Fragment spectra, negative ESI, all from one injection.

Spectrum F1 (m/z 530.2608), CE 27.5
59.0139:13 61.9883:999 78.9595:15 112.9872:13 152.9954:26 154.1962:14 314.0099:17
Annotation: Unknown.

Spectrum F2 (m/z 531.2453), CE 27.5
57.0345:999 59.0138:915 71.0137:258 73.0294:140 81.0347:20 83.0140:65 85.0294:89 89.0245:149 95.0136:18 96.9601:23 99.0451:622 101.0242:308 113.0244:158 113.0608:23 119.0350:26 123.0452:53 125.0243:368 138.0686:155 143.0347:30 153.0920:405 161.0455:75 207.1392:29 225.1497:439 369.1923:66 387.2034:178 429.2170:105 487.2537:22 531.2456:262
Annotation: Ion C25H39O12-, likely [M-H]- of C25H40O12; structure open.
Annotated peaks: 57.0345 C3H5O-; 59.0138 C2H3O2-; 71.0137 C3H3O2-; 73.0294 C3H5O2-; 83.0140 C4H3O2-; 85.0294 C4H5O2-; 89.0245 C3H5O3-; 99.0451 C5H7O2-; 101.0242 C4H5O3-; 113.0244 C5H5O3-; 123.0452 C7H7O2-; 125.0243 C6H5O3-; 138.0686 C8H10O2-•; 153.0920 C9H13O2-; 161.0455 C6H9O5-; 225.1497 C13H21O3-; 369.1923 C19H29O7-; 387.2034 C19H31O8-; 531.2456 C25H39O12- (precursor)

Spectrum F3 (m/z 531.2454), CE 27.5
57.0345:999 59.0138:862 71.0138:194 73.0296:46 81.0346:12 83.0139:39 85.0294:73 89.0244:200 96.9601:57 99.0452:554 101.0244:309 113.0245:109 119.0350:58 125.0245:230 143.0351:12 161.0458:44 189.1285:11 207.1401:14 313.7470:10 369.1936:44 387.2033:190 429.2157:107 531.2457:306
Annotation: Ion C25H39O12-, likely [M-H]- of C25H40O12; structure open.
Annotated peaks: 57.0345 C3H5O-; 59.0138 C2H3O2-; 71.0138 C3H3O2-; 73.0296 C3H5O2-; 85.0294 C4H5O2-; 89.0244 C3H5O3-; 99.0452 C5H7O2-; 101.0244 C4H5O3-; 113.0245 C5H5O3-; 119.0350 C4H7O4-; 125.0245 C6H5O3-; 161.0458 C6H9O5-; 369.1936 C19H29O7-; 387.2033 C19H31O8-; 531.2457 C25H39O12- (precursor)

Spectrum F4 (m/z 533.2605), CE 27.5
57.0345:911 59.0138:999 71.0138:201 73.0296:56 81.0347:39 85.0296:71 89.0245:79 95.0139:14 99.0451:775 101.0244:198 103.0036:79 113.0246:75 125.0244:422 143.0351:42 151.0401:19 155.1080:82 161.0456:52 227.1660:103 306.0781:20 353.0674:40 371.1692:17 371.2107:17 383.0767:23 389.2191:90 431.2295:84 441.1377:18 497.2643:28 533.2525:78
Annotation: Ion formula C25H41O12-; adduct and structure open.
Annotated peaks: 57.0345 C3H5O-; 59.0138 C2H3O2-; 71.0138 C3H3O2-; 73.0296 C3H5O2-; 85.0296 C4H5O2-; 89.0245 C3H5O3-; 99.0451 C5H7O2-; 101.0244 C4H5O3-; 103.0036 C3H3O4-; 113.0246 C5H5O3-; 125.0244 C6H5O3-; 143.0351 C6H7O4-; 155.1080 C9H15O2-; 161.0456 C6H9O5-; 227.1660 C13H23O3-; 389.2191 C19H33O8-; 431.2295 C21H35O9-

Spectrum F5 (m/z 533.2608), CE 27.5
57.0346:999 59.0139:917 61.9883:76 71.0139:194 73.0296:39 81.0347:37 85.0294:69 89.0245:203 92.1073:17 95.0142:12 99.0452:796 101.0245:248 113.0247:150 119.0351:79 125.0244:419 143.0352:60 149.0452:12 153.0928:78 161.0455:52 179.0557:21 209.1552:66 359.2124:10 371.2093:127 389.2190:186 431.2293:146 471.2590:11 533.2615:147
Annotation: Ion formula C25H41O12-; adduct and structure open.
Annotated peaks: 57.0346 C3H5O-; 59.0139 C2H3O2-; 71.0139 C3H3O2-; 85.0294 C4H5O2-; 89.0245 C3H5O3-; 99.0452 C5H7O2-; 101.0245 C4H5O3-; 113.0247 C5H5O3-; 119.0351 C4H7O4-; 125.0244 C6H5O3-; 143.0352 C6H7O4-; 153.0928 C9H13O2-; 161.0455 C6H9O5-; 209.1552 C13H21O2-; 371.2093 C19H31O7-; 389.2190 C19H33O8-; 431.2293 C21H35O9-; 533.2615 C25H41O12- (precursor)

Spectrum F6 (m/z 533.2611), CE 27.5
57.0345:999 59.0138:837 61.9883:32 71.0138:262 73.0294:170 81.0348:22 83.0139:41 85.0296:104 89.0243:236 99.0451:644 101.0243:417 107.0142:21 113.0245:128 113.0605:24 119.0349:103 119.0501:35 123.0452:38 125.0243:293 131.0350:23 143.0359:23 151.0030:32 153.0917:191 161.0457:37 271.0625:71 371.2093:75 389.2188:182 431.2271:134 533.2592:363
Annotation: Ion C25H41O12-, likely [M-H]- of C25H42O12; structure open.
Annotated peaks: 57.0345 C3H5O-; 59.0138 C2H3O2-; 71.0138 C3H3O2-; 73.0294 C3H5O2-; 83.0139 C4H3O2-; 85.0296 C4H5O2-; 89.0243 C3H5O3-; 99.0451 C5H7O2-; 101.0243 C4H5O3-; 113.0245 C5H5O3-; 119.0349 C4H7O4-; 125.0243 C6H5O3-; 153.0917 C9H13O2-; 271.0625 C15H11O5-; 371.2093 C19H31O7-; 389.2188 C19H33O8-; 533.2592 C25H41O12- (precursor)

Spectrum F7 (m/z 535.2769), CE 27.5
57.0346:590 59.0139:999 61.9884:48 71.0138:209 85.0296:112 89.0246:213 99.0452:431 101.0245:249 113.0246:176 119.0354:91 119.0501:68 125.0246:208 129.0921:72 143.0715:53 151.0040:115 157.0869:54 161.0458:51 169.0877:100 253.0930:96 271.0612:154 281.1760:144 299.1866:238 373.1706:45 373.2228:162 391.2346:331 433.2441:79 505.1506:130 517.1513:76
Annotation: Ion C25H43O12-, likely [M-H]- of C25H44O12; structure open.
Annotated peaks: 57.0346 C3H5O-; 59.0139 C2H3O2-; 71.0138 C3H3O2-; 85.0296 C4H5O2-; 89.0246 C3H5O3-; 99.0452 C5H7O2-; 101.0245 C4H5O3-; 113.0246 C5H5O3-; 119.0354 C4H7O4-; 119.0501 C8H7O-; 125.0246 C6H5O3-; 129.0921 C7H13O2-; 143.0715 C7H11O3-; 157.0869 C8H13O3-; 161.0458 C6H9O5-; 169.0877 C9H13O3-; 253.0930 C9H17O8-; 271.0612 C15H11O5-; 281.1760 C16H25O4-; 299.1866 C16H27O5-; 373.1706 C14H29O11-; 373.2228 C19H33O7-; 391.2346 C19H35O8-; 433.2441 C21H37O9-

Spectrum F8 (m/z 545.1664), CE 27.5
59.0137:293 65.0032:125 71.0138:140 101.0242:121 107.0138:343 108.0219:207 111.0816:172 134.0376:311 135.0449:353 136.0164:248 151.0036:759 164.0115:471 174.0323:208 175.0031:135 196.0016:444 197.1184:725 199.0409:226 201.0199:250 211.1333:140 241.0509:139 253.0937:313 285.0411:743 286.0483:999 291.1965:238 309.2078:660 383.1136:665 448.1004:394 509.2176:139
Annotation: Ion C27H29O12-, likely [M-H]- of C27H30O12; structure open.
Annotated peaks: 59.0137 C2H3O2-; 65.0032 C4HO-; 71.0138 C3H3O2-; 101.0242 C4H5O3-; 108.0219 C6H4O2-•; 111.0816 C7H11O-; 134.0376 C8H6O2-•; 135.0449 C8H7O2-; 136.0164 C7H4O3-•; 174.0323 C10H6O3-•; 197.1184 C11H17O3-; 199.0409 C12H7O3-; 211.1333 C12H19O3-; 241.0509 C14H9O4-; 253.0937 C9H17O8-; 285.0411 C15H9O6-; 286.0483 C15H10O6-•; 383.1136 C21H19O7-; 448.1004 C21H20O11-•

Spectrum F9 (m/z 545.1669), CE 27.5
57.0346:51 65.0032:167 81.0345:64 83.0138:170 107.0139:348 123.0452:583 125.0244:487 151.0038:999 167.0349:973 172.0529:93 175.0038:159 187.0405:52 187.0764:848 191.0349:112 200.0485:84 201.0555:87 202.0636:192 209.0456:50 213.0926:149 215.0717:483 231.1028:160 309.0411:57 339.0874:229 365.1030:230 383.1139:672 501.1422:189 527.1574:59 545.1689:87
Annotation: Ion C27H29O12-, likely [M-H]- of C27H30O12; structure open.
Annotated peaks: 57.0346 C3H5O-; 65.0032 C4HO-; 81.0345 C5H5O-; 83.0138 C4H3O2-; 123.0452 C7H7O2-; 125.0244 C6H5O3-; 167.0349 C8H7O4-; 187.0405 C11H7O3-; 187.0764 C12H11O2-; 191.0349 C10H7O4-; 201.0555 C12H9O3-; 202.0636 C12H10O3-•; 209.0456 C10H9O5-; 213.0926 C14H13O2-; 215.0717 C13H11O3-; 231.1028 C14H15O3-; 309.0411 C17H9O6-; 339.0874 C19H15O6-; 365.1030 C21H17O6-; 383.1139 C21H19O7-; 501.1422 C25H25O11- loss of C2H4O; 527.1574 C27H27O11- loss of H2O; 545.1689 C27H29O12- (precursor)

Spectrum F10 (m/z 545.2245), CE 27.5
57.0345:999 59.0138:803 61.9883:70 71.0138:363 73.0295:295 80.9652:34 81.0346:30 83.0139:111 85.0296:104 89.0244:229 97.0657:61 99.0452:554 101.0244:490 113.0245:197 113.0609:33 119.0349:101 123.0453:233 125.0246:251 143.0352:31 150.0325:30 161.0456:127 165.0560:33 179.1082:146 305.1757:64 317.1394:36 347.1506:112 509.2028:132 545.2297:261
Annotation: Ion formula C25H37O13-; adduct and structure open.
Annotated peaks: 57.0345 C3H5O-; 59.0138 C2H3O2-; 71.0138 C3H3O2-; 73.0295 C3H5O2-; 83.0139 C4H3O2-; 85.0296 C4H5O2-; 89.0244 C3H5O3-; 97.0657 C6H9O-; 99.0452 C5H7O2-; 101.0244 C4H5O3-; 113.0245 C5H5O3-; 119.0349 C4H7O4-; 123.0453 C7H7O2-; 125.0246 C6H5O3-; 161.0456 C6H9O5-; 179.1082 C11H15O2-; 305.1757 C18H25O4-; 347.1506 C19H23O6-; 509.2028 C25H33O11- loss of 2 H2O; 545.2297 C25H37O13- (precursor)

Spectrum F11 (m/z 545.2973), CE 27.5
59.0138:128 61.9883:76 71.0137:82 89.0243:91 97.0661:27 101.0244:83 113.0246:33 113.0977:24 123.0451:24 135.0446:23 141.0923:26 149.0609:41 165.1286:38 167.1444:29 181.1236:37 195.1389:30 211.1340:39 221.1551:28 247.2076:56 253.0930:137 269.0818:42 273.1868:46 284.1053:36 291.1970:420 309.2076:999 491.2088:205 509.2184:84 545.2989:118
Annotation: Ion C27H45O11-, likely [M-H]- of C27H46O11; structure open.
Annotated peaks: 59.0138 C2H3O2-; 71.0137 C3H3O2-; 89.0243 C3H5O3-; 101.0244 C4H5O3-; 149.0609 C9H9O2-; 247.2076 C17H27O-; 253.0930 C9H17O8-; 269.0818 C16H13O4-; 273.1868 C18H25O2-; 291.1970 C18H27O3-; 309.2076 C18H29O4-; 545.2989 C27H45O11- (precursor)

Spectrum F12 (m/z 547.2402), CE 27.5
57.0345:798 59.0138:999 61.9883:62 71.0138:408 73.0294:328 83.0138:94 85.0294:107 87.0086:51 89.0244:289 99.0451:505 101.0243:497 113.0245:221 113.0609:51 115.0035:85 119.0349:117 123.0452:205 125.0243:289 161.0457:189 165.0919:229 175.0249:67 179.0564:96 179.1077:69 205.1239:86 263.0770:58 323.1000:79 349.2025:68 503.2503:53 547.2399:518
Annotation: Ion C25H39O13-, likely [M-H]- of C25H40O13; structure open. Class: Saccharolipids.
Annotated peaks: 57.0345 C3H5O-; 59.0138 C2H3O2-; 71.0138 C3H3O2-; 73.0294 C3H5O2-; 83.0138 C4H3O2-; 85.0294 C4H5O2-; 87.0086 C3H3O3-; 89.0244 C3H5O3-; 99.0451 C5H7O2-; 101.0243 C4H5O3-; 113.0245 C5H5O3-; 113.0609 C6H9O2-; 115.0035 C4H3O4-; 119.0349 C4H7O4-; 123.0452 C7H7O2-; 125.0243 C6H5O3-; 161.0457 C6H9O5-; 165.0919 C10H13O2-; 175.0249 C6H7O6-; 179.0564 C6H11O6-; 179.1077 C11H15O2-; 205.1239 C13H17O2-; 263.0770 C10H15O8-; 349.2025 C20H29O5-; 503.2503 C24H39O11- loss of CO2; 547.2399 C25H39O13- (precursor)

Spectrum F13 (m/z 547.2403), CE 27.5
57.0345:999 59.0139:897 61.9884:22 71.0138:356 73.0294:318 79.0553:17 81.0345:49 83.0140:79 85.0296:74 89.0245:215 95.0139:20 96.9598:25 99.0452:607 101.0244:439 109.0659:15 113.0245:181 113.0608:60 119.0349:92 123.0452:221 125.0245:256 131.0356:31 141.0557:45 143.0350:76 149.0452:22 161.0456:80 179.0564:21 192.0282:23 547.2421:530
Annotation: Ion C25H39O13-, likely [M-H]- of C25H40O13; structure open.
Annotated peaks: 57.0345 C3H5O-; 59.0139 C2H3O2-; 71.0138 C3H3O2-; 73.0294 C3H5O2-; 81.0345 C5H5O-; 83.0140 C4H3O2-; 85.0296 C4H5O2-; 89.0245 C3H5O3-; 99.0452 C5H7O2-; 101.0244 C4H5O3-; 113.0245 C5H5O3-; 113.0608 C6H9O2-; 119.0349 C4H7O4-; 123.0452 C7H7O2-; 125.0245 C6H5O3-; 141.0557 C7H9O3-; 143.0350 C6H7O4-; 161.0456 C6H9O5-; 547.2421 C25H39O13- (precursor)

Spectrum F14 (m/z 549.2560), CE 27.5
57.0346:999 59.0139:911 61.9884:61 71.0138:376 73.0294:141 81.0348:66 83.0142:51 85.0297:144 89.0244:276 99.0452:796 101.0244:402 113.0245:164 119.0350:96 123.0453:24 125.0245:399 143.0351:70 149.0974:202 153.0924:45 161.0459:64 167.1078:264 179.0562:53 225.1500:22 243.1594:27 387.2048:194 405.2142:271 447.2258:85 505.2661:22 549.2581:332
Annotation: Ion C25H41O13-, likely [M-H]- of C25H42O13; structure open.
Annotated peaks: 57.0346 C3H5O-; 59.0139 C2H3O2-; 71.0138 C3H3O2-; 73.0294 C3H5O2-; 81.0348 C5H5O-; 83.0142 C4H3O2-; 85.0297 C4H5O2-; 89.0244 C3H5O3-; 99.0452 C5H7O2-; 101.0244 C4H5O3-; 113.0245 C5H5O3-; 119.0350 C4H7O4-; 125.0245 C6H5O3-; 143.0351 C6H7O4-; 149.0974 C10H13O-; 153.0924 C9H13O2-; 161.0459 C6H9O5-; 167.1078 C10H15O2-; 179.0562 C6H11O6-; 405.2142 C19H33O9-; 549.2581 C25H41O13- (precursor)

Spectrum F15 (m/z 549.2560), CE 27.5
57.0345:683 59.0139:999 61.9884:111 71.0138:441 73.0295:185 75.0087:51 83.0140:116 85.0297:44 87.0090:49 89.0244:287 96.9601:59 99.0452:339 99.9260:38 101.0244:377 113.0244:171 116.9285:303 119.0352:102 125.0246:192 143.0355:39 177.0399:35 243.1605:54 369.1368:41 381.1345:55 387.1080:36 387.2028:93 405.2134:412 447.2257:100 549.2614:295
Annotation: Ion formula C25H41O13-; adduct and structure open.
Annotated peaks: 57.0345 C3H5O-; 59.0139 C2H3O2-; 71.0138 C3H3O2-; 73.0295 C3H5O2-; 75.0087 C2H3O3-; 83.0140 C4H3O2-; 85.0297 C4H5O2-; 87.0090 C3H3O3-; 89.0244 C3H5O3-; 99.0452 C5H7O2-; 101.0244 C4H5O3-; 113.0244 C5H5O3-; 119.0352 C4H7O4-; 125.0246 C6H5O3-; 243.1605 C13H23O4-; 387.2028 C19H31O8-; 405.2134 C19H33O9-; 447.2257 C21H35O10-; 549.2614 C25H41O13- (precursor)

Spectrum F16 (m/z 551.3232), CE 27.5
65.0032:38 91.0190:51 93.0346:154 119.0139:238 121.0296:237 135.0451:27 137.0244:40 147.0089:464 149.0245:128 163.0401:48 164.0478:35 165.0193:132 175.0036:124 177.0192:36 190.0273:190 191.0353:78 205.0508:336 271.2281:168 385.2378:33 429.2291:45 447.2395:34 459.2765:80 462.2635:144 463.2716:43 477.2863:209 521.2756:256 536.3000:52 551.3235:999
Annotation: Ion formula C30H47O9-; adduct and structure open.
Annotated peaks: 65.0032 C4HO-; 93.0346 C6H5O-; 121.0296 C7H5O2-; 135.0451 C8H7O2-; 137.0244 C7H5O3-; 149.0245 C8H5O3-; 163.0401 C9H7O3-; 165.0193 C8H5O4-; 177.0192 C9H5O4-; 190.0273 C10H6O4-•; 191.0353 C10H7O4-; 205.0508 C11H9O4-; 271.2281 C16H31O3-; 385.2378 C24H33O4-; 447.2395 C25H35O7-; 459.2765 C27H39O6- loss of C3H8O3; 462.2635 C26H38O7-•; 463.2716 C26H39O7- loss of C4H8O2; 477.2863 C27H41O7- loss of C3H6O2; 521.2756 C28H41O9- loss of C2H6; 536.3000 C29H44O9-•; 551.3235 C30H47O9- (precursor)

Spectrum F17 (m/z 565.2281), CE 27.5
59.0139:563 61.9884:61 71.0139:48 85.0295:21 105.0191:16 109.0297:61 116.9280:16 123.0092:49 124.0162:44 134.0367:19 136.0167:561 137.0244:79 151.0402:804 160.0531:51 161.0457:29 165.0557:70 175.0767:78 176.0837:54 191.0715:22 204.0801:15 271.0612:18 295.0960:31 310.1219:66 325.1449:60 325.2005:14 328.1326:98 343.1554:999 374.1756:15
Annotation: Ion C28H37O12-, likely [M+CH3COO]- of C26H34O10; structure open.
Annotated peaks: 59.0139 C2H3O2-; 71.0139 C3H3O2-; 109.0297 C6H5O2-; 136.0167 C7H4O3-•; 137.0244 C7H5O3-; 151.0402 C8H7O3-; 165.0557 C9H9O3-; 175.0767 C11H11O2-; 325.1449 C20H21O4-; 343.1554 C20H23O5-

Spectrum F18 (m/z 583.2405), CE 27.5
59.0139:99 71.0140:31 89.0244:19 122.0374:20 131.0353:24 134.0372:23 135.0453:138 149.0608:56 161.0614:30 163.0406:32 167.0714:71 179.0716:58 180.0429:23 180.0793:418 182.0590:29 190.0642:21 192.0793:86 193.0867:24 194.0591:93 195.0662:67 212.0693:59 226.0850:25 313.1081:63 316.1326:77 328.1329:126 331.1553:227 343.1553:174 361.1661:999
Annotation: Ion C28H39O13-, likely [M+CH3COO]- of C26H36O11; structure open.
Annotated peaks: 59.0139 C2H3O2-; 135.0453 C8H7O2-; 149.0608 C9H9O2-; 167.0714 C9H11O3-; 179.0716 C10H11O3-; 180.0793 C10H12O3-•; 195.0662 C10H11O4-; 313.1081 C18H17O5-; 328.1329 C19H20O5-•; 331.1553 C19H23O5-; 343.1553 C20H23O5-; 361.1661 C20H25O6-

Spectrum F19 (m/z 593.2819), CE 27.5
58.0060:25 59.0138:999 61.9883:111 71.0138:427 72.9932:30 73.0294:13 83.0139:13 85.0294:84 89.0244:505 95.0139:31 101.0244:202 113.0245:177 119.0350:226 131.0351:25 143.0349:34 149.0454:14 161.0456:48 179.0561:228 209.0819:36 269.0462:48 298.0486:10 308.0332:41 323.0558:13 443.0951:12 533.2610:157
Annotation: Ion formula C27H45O14-; adduct and structure open.
Annotated peaks: 59.0138 C2H3O2-; 71.0138 C3H3O2-; 85.0294 C4H5O2-; 89.0244 C3H5O3-; 101.0244 C4H5O3-; 113.0245 C5H5O3-; 119.0350 C4H7O4-; 161.0456 C6H9O5-; 179.0561 C6H11O6-; 269.0462 C15H9O5-; 533.2610 C25H41O12- loss of C2H4O2

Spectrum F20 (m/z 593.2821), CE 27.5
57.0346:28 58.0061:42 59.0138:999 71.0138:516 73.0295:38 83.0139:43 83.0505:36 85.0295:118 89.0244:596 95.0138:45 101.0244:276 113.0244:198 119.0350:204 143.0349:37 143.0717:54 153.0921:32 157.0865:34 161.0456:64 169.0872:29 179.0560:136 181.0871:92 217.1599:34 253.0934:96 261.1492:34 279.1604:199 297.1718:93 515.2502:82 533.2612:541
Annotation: Ion formula C27H45O14-; adduct and structure open.
Annotated peaks: 59.0138 C2H3O2-; 71.0138 C3H3O2-; 83.0139 C4H3O2-; 85.0295 C4H5O2-; 89.0244 C3H5O3-; 95.0138 C5H3O2-; 101.0244 C4H5O3-; 113.0244 C5H5O3-; 119.0350 C4H7O4-; 143.0717 C7H11O3-; 161.0456 C6H9O5-; 179.0560 C6H11O6-; 181.0871 C10H13O3-; 253.0934 C9H17O8-; 279.1604 C16H23O4-; 297.1718 C16H25O5-; 515.2502 C25H39O11- loss of C2H6O3; 533.2612 C25H41O12- loss of C2H4O2

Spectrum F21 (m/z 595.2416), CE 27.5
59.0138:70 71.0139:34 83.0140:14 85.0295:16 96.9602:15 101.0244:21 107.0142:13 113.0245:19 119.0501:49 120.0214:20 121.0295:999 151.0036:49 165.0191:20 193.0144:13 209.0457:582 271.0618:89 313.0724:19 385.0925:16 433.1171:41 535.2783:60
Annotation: No annotation.

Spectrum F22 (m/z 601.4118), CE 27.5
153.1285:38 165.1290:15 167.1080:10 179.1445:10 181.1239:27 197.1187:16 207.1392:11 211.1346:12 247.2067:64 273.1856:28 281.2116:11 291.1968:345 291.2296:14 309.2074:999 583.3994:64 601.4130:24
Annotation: Ion formula C36H57O7-; adduct and structure open.
Annotated peaks: 247.2067 C17H27O-; 291.1968 C18H27O3-; 309.2074 C18H29O4-; 583.3994 C36H55O6- loss of H2O; 601.4130 C36H57O7- (precursor)

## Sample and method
Study organism: Cycas revoluta
Acquired on: Q Exactive
Data set: Reference metabolome of Cycas revoluta, several tissues, redundant spectra removed
